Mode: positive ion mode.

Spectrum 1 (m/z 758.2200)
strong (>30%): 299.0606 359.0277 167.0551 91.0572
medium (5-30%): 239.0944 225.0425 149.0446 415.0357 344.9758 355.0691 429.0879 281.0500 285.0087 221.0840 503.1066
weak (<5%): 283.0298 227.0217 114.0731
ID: Not annotated. Elutes at 12.9 min.

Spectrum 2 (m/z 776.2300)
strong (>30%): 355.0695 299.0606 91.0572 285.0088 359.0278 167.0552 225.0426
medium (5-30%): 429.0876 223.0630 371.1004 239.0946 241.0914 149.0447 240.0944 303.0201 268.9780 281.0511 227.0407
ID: No confident match or formula. Elutes at 12.6 min.

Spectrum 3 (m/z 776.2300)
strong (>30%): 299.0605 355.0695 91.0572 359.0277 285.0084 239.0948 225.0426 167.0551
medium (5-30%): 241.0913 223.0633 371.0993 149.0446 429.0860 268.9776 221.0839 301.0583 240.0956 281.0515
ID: No annotation. Elutes at 12.7 min.

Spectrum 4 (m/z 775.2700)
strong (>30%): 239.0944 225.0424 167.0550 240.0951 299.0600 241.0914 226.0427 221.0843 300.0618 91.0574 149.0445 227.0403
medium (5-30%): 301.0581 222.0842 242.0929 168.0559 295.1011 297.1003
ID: Not annotated. Elutes at 12.7 min.

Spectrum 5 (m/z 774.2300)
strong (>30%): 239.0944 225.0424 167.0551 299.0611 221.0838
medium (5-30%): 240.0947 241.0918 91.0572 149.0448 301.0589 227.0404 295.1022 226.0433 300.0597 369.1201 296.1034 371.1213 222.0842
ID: Not annotated. Elutes at 12.6 min.

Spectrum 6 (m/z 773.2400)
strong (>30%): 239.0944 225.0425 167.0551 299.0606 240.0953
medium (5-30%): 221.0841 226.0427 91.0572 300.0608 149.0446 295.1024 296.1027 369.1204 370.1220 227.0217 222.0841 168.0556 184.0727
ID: No confident match or formula. Elutes at 12.6 min.

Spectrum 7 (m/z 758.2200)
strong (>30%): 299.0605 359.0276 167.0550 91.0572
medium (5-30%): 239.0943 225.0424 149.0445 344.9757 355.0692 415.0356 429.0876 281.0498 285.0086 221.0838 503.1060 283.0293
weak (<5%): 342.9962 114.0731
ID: No confident match or formula. Elutes at 12.8 min.

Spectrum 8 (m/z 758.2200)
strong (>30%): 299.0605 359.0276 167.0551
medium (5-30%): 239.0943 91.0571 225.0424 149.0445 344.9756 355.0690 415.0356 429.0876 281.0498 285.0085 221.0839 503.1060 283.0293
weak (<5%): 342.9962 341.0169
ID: Unknown. Elutes at 12.7 min.
